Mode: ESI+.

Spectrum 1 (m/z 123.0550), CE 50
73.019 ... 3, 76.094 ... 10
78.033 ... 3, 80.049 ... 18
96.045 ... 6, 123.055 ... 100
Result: C6H7N2O+; most likely C6H6N2O as [M+H]+. No structure assigned. Eluted at 15.6 min.
Candidates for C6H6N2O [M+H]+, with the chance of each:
Nicotinamide, NC(=O)c1cccnc1, p=49%
Isonicotinamide, NC(=O)c1ccncc1, p=16%
none of these, p=35%
Assigned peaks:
78.033 C5H4N+ (loss of CH3NO)
80.049 C5H6N+ (loss of HNCO)
96.045 C5H6NO+ (loss of HCN)
123.055 C6H7N2O+ (precursor)

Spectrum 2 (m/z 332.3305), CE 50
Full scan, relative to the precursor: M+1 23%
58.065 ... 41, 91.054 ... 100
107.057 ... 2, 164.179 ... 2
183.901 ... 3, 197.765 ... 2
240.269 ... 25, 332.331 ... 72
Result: Ion formula C23H42N+; adduct and structure open. Class: Benzene and substituted derivatives. Eluted at 15.6 min.
Assigned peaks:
58.065 C3H8N+
91.054 C7H7+
240.269 C16H34N+ (loss of C7H8)
332.331 C23H42N+ (precursor)

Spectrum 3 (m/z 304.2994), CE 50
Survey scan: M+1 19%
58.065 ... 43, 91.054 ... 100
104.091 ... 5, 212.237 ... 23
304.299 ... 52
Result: [M]+ of C21H38N: Benzododecinium, CCCCCCCCCCCC[N+](C)(C)Cc1ccccc1, or an isomer much like it. Eluted at 15.7 min.
Candidates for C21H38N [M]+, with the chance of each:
Benzododecinium, CCCCCCCCCCCC[N+](C)(C)Cc1ccccc1, p=97%
none of these, p=3%
Assigned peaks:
58.065 C3H8N+
91.054 C7H7+
212.237 C14H30N+ (loss of C7H8)
304.299 C21H38N+ (precursor)

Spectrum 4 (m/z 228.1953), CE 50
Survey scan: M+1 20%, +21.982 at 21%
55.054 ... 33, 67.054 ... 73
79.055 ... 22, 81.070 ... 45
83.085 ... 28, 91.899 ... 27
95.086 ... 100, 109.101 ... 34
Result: Ion formula C13H26NO2+; adduct and structure open. Eluted at 15.7 min.
Assigned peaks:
55.054 C4H7+
67.054 C5H7+
79.055 C6H7+
81.070 C6H9+
83.085 C6H11+
95.086 C7H11+
109.101 C8H13+

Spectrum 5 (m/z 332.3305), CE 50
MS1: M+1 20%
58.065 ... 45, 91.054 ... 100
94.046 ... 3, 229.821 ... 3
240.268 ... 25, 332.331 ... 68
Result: Ion formula C23H42N+; adduct and structure open. Eluted at 15.7 min.
Assigned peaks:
58.065 C3H8N+
91.054 C7H7+
240.268 C16H34N+ (loss of C7H8)
332.331 C23H42N+ (precursor)

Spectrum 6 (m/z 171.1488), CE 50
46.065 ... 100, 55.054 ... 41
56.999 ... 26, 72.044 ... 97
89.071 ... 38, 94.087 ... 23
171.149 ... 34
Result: [M+H]+ of C9H18N2O: 3-Cyclohexyl-1,1-dimethylurea, CN(C)C(=O)NC1CCCCC1. Eluted at 15.7 min.
Candidates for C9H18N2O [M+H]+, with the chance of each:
3-Cyclohexyl-1,1-dimethylurea, CN(C)C(=O)NC1CCCCC1, p=90%
none of these, p=10%
Assigned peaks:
46.065 C2H8N+
55.054 C4H7+
72.044 C3H6NO+ (loss of C6H13N)
89.071 C3H9N2O+ (loss of C6H10)
171.149 C9H19N2O+ (precursor)

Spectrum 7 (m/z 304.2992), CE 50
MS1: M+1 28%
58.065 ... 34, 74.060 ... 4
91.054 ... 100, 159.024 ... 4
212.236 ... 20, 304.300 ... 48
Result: [M]+ of C21H38N: Benzododecinium, CCCCCCCCCCCC[N+](C)(C)Cc1ccccc1, or an isomer much like it. Eluted at 15.7 min.
Candidates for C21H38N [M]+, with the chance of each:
Benzododecinium, CCCCCCCCCCCC[N+](C)(C)Cc1ccccc1, p=97%
none of these, p=3%
Assigned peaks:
58.065 C3H8N+
91.054 C7H7+
212.236 C14H30N+ (loss of C7H8)
304.300 C21H38N+ (precursor)

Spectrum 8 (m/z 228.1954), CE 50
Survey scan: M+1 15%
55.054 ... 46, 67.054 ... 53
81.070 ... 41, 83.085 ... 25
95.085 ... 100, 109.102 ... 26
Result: Ion formula C13H26NO2+; adduct and structure open. Eluted at 15.8 min.
Assigned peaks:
55.054 C4H7+
67.054 C5H7+
81.070 C6H9+
83.085 C6H11+
95.085 C7H11+
109.102 C8H13+

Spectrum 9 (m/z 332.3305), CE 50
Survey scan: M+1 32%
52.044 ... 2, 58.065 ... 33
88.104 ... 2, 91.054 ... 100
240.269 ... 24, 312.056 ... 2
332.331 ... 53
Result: [M]+ of C23H42N: Benzyl-dimethyl-tetradecylammonium, CCCCCCCCCCCCCC[N+](C)(C)Cc1ccccc1, or an isomer much like it. Eluted at 15.8 min.
Candidates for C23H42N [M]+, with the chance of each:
Benzyl-dimethyl-tetradecylammonium, CCCCCCCCCCCCCC[N+](C)(C)Cc1ccccc1, p=96%
none of these, p=4%
Assigned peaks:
58.065 C3H8N+
91.054 C7H7+
240.269 C16H34N+ (loss of C7H8)
332.331 C23H42N+ (precursor)

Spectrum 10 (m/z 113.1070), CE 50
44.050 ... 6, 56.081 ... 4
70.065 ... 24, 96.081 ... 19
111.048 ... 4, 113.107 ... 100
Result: Ion formula C6H13N2+; adduct and structure open. Eluted at 15.8 min.
Candidates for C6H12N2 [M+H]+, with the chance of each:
2,4,5-trimethyl-2,3-dihydro-1H-imidazole, CC1=C(C)NC(C)N1, p=6%
5,6-dimethyl-1,2,3,6-tetrahydropyrazine, CC1=NCCNC1C, p=6%
1,2,3,6,7,8-hexahydro-1,4-diazocine, C1=NCCNCCC1, p=6%
1-[(2R)-pyrrolidin-2-yl]ethanimine, CC(=N)C1CCCN1, p=3%
none of these, p=79%
Assigned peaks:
44.050 C2H6N+ (loss of C4H7N)
70.065 C4H8N+ (loss of C2H5N)
96.081 C6H10N+ (loss of NH3)
113.107 C6H13N2+ (precursor)

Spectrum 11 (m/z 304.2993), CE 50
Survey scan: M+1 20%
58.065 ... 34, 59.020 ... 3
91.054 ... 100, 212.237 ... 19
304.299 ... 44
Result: [M]+ of C21H38N: Benzododecinium, CCCCCCCCCCCC[N+](C)(C)Cc1ccccc1, or an isomer much like it. Eluted at 15.8 min.
Candidates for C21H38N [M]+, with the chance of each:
Benzododecinium, CCCCCCCCCCCC[N+](C)(C)Cc1ccccc1, p=97%
none of these, p=3%
Assigned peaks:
58.065 C3H8N+
91.054 C7H7+
212.237 C14H30N+ (loss of C7H8)
304.299 C21H38N+ (precursor)

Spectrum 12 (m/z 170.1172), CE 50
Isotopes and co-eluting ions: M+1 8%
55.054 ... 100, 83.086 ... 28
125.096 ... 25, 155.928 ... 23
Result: Ion formula C9H16NO2+; adduct and structure open. Eluted at 15.8 min.
Assigned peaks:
55.054 C4H7+
83.086 C6H11+ (loss of C3H5NO2)
125.096 C8H13O+ (loss of CH3NO)

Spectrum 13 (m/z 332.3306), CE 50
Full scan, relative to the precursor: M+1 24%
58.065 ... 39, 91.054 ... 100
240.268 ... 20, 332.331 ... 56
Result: [M]+ of C23H42N: Benzyl-dimethyl-tetradecylammonium, CCCCCCCCCCCCCC[N+](C)(C)Cc1ccccc1, or an isomer much like it. Eluted at 15.9 min.
Candidates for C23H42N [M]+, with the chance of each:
Benzyl-dimethyl-tetradecylammonium, CCCCCCCCCCCCCC[N+](C)(C)Cc1ccccc1, p=97%
none of these, p=3%
Assigned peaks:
58.065 C3H8N+
91.054 C7H7+
240.268 C16H34N+ (loss of C7H8)
332.331 C23H42N+ (precursor)

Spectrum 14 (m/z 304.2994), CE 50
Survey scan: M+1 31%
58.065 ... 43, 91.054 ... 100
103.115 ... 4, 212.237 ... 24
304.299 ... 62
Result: [M]+ of C21H38N: Benzododecinium, CCCCCCCCCCCC[N+](C)(C)Cc1ccccc1, or an isomer much like it. Class: Benzene and substituted derivatives. Eluted at 15.9 min.
Candidates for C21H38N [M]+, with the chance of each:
Benzododecinium, CCCCCCCCCCCC[N+](C)(C)Cc1ccccc1, p=97%
none of these, p=3%
Assigned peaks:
58.065 C3H8N+
91.054 C7H7+
212.237 C14H30N+ (loss of C7H8)
304.299 C21H38N+ (precursor)

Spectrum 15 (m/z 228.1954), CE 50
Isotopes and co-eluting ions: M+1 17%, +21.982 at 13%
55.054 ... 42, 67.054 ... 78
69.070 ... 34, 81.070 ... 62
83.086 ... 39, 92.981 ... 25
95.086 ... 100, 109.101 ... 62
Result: Ion formula C13H26NO2+; adduct and structure open. Eluted at 15.9 min.
Assigned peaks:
55.054 C4H7+
67.054 C5H7+
69.070 C5H9+
81.070 C6H9+
83.086 C6H11+
95.086 C7H11+
109.101 C8H13+

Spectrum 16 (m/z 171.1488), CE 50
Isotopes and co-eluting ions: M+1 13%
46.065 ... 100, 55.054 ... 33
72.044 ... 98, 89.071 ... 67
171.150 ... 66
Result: [M+H]+ of C9H18N2O: 3-Cyclohexyl-1,1-dimethylurea, CN(C)C(=O)NC1CCCCC1. Eluted at 15.9 min.
Candidates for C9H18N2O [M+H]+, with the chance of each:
3-Cyclohexyl-1,1-dimethylurea, CN(C)C(=O)NC1CCCCC1, p=92%
none of these, p=8%
Assigned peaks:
46.065 C2H8N+
55.054 C4H7+
72.044 C3H6NO+ (loss of C6H13N)
89.071 C3H9N2O+ (loss of C6H10)
171.150 C9H19N2O+ (precursor)

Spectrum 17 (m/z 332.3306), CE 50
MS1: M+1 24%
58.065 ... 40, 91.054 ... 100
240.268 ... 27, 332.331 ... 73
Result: [M]+ of C23H42N: Benzyl-dimethyl-tetradecylammonium, CCCCCCCCCCCCCC[N+](C)(C)Cc1ccccc1, or an isomer much like it. Class: Benzene and substituted derivatives. Eluted at 15.9 min.
Candidates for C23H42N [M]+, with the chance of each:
Benzyl-dimethyl-tetradecylammonium, CCCCCCCCCCCCCC[N+](C)(C)Cc1ccccc1, p=97%
none of these, p=3%
Assigned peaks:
58.065 C3H8N+
91.054 C7H7+
240.268 C16H34N+ (loss of C7H8)
332.331 C23H42N+ (precursor)

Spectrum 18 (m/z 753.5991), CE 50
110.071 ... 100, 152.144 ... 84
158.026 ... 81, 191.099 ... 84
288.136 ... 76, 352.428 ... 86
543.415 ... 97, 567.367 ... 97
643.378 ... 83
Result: No annotation. Eluted at 16.0 min.

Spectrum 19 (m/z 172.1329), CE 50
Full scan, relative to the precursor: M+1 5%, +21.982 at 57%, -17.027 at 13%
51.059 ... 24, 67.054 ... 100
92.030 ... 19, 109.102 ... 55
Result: Ion formula C9H18NO2+; adduct and structure open. Eluted at 16.0 min.
Assigned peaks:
67.054 C5H7+
109.102 C8H13+ (loss of CH5NO2)

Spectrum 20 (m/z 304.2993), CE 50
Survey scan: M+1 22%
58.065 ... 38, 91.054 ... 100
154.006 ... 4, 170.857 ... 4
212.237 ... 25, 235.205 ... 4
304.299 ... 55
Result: [M]+ of C21H38N: Benzododecinium, CCCCCCCCCCCC[N+](C)(C)Cc1ccccc1, or an isomer much like it. Class: Benzene and substituted derivatives. Eluted at 16.0 min.
Candidates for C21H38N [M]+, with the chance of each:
Benzododecinium, CCCCCCCCCCCC[N+](C)(C)Cc1ccccc1, p=97%
none of these, p=3%
Assigned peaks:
58.065 C3H8N+
91.054 C7H7+
212.237 C14H30N+ (loss of C7H8)
304.299 C21H38N+ (precursor)

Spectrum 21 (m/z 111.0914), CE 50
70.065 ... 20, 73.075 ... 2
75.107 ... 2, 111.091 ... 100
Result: Ion formula C6H11N2+; adduct and structure open. Eluted at 16.0 min.
Assigned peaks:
70.065 C4H8N+ (loss of C2H3N)
111.091 C6H11N2+ (precursor)

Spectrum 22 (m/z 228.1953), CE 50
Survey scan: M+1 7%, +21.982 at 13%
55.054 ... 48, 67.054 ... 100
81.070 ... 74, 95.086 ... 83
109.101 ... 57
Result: Ion formula C13H26NO2+; adduct and structure open. Eluted at 16.0 min.
Assigned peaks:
55.054 C4H7+
67.054 C5H7+
81.070 C6H9+
95.086 C7H11+
109.101 C8H13+

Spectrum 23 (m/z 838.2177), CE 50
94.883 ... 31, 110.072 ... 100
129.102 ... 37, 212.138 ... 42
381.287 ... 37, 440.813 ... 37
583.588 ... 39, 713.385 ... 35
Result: Unknown. Eluted at 16.0 min.

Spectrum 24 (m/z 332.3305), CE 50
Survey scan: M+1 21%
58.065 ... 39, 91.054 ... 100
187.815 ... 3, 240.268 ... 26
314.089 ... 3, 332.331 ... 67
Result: Ion formula C23H42N+; adduct and structure open. Class: Benzene and substituted derivatives. Eluted at 16.0 min.
Assigned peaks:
58.065 C3H8N+
91.054 C7H7+
240.268 C16H34N+ (loss of C7H8)
332.331 C23H42N+ (precursor)

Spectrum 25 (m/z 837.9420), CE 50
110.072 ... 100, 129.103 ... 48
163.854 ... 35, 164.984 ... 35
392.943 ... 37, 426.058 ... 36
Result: Unassigned. Eluted at 16.0 min.

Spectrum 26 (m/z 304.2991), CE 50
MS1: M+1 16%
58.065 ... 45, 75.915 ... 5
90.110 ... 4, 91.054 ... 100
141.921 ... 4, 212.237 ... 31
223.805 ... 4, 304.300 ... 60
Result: Ion formula C21H38N+; adduct and structure open. Eluted at 16.0 min.
Assigned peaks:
58.065 C3H8N+
91.054 C7H7+
212.237 C14H30N+ (loss of C7H8)
304.300 C21H38N+ (precursor)

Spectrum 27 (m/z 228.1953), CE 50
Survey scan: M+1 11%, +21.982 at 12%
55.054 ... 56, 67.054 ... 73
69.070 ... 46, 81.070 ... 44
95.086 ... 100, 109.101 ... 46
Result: Ion formula C13H26NO2+; adduct and structure open. Eluted at 16.1 min.
Assigned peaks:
55.054 C4H7+
67.054 C5H7+
69.070 C5H9+
81.070 C6H9+
95.086 C7H11+
109.101 C8H13+

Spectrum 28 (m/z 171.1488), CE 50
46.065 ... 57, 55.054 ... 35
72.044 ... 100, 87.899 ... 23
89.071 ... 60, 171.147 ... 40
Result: [M+H]+ of C9H18N2O: 3-Cyclohexyl-1,1-dimethylurea, CN(C)C(=O)NC1CCCCC1. Eluted at 16.1 min.
Candidates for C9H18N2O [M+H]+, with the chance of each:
3-Cyclohexyl-1,1-dimethylurea, CN(C)C(=O)NC1CCCCC1, p=91%
none of these, p=9%
Assigned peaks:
46.065 C2H8N+
55.054 C4H7+
72.044 C3H6NO+ (loss of C6H13N)
89.071 C3H9N2O+ (loss of C6H10)
171.147 C9H19N2O+ (precursor)

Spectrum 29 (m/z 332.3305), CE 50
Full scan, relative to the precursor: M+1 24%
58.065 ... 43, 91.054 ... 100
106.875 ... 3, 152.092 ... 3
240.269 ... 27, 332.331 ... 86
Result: Ion formula C23H42N+; adduct and structure open. Eluted at 16.1 min.
Assigned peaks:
58.065 C3H8N+
91.054 C7H7+
240.269 C16H34N+ (loss of C7H8)
332.331 C23H42N+ (precursor)

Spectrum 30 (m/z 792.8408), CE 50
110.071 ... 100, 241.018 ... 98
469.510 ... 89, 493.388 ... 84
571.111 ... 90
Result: Unassigned. Eluted at 16.1 min.

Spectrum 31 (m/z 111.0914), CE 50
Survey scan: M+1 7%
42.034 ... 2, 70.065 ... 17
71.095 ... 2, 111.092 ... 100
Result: Ion formula C6H11N2+; adduct and structure open. Eluted at 16.1 min.
Assigned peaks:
42.034 C2H4N+ (loss of C4H7N)
70.065 C4H8N+ (loss of C2H3N)
111.092 C6H11N2+ (precursor)

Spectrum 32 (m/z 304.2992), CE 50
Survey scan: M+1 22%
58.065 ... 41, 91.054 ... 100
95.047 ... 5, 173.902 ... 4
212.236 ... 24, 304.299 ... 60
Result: [M]+ of C21H38N: Benzododecinium, CCCCCCCCCCCC[N+](C)(C)Cc1ccccc1, or an isomer much like it. Eluted at 16.1 min.
Candidates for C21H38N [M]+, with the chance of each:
Benzododecinium, CCCCCCCCCCCC[N+](C)(C)Cc1ccccc1, p=97%
none of these, p=3%
Assigned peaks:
58.065 C3H8N+
91.054 C7H7+
212.236 C14H30N+ (loss of C7H8)
304.299 C21H38N+ (precursor)

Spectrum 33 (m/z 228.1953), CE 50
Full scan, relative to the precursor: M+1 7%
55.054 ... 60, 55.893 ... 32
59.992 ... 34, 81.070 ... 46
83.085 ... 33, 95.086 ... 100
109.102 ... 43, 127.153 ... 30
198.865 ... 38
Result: Ion formula C13H26NO2+; adduct and structure open. Eluted at 16.1 min.
Assigned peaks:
55.054 C4H7+
81.070 C6H9+
83.085 C6H11+
95.086 C7H11+
109.102 C8H13+

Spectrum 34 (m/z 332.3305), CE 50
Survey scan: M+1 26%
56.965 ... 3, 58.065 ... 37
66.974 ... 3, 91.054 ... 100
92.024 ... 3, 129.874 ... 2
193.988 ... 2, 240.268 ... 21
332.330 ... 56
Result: Ion formula C23H42N+; adduct and structure open. Eluted at 16.2 min.
Assigned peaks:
58.065 C3H8N+
91.054 C7H7+
240.268 C16H34N+ (loss of C7H8)
332.330 C23H42N+ (precursor)

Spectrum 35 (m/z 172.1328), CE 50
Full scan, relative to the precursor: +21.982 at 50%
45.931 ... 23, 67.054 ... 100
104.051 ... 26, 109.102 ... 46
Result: Ion formula C9H18NO2+; adduct and structure open. Eluted at 16.2 min.
Assigned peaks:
67.054 C5H7+
109.102 C8H13+ (loss of CH5NO2)

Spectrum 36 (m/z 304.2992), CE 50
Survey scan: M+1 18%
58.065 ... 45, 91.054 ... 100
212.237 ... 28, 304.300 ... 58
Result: [M]+ of C21H38N: Benzododecinium, CCCCCCCCCCCC[N+](C)(C)Cc1ccccc1, or an isomer much like it. Eluted at 16.2 min.
Candidates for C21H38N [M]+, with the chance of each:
Benzododecinium, CCCCCCCCCCCC[N+](C)(C)Cc1ccccc1, p=97%
none of these, p=3%
Assigned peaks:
58.065 C3H8N+
91.054 C7H7+
212.237 C14H30N+ (loss of C7H8)
304.300 C21H38N+ (precursor)

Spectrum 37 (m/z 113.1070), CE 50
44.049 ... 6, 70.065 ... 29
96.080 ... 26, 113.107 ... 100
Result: Ion formula C6H13N2+; adduct and structure open. Eluted at 16.2 min.
Candidates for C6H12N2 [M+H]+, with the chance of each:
2,4,5-trimethyl-2,3-dihydro-1H-imidazole, CC1=C(C)NC(C)N1, p=6%
5,6-dimethyl-1,2,3,6-tetrahydropyrazine, CC1=NCCNC1C, p=6%
1,2,3,6,7,8-hexahydro-1,4-diazocine, C1=NCCNCCC1, p=6%
1-[(2R)-pyrrolidin-2-yl]ethanimine, CC(=N)C1CCCN1, p=3%
none of these, p=79%
Assigned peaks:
44.049 C2H6N+ (loss of C4H7N)
70.065 C4H8N+ (loss of C2H5N)
96.080 C6H10N+ (loss of NH3)
113.107 C6H13N2+ (precursor)

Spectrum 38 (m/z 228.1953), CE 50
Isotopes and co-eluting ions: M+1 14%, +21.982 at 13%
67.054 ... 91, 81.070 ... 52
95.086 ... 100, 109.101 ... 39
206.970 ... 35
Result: Ion formula C13H26NO2+; adduct and structure open. Eluted at 16.2 min.
Assigned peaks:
67.054 C5H7+
81.070 C6H9+
95.086 C7H11+
109.101 C8H13+

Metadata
Organism: Homo sapiens (uninfected)
MS platform: Thermo Orbitrap Exploris 240
Material: red blood cells
Treatment: vehicle (DMSO)
Time: 12 h
Health: uninfected
This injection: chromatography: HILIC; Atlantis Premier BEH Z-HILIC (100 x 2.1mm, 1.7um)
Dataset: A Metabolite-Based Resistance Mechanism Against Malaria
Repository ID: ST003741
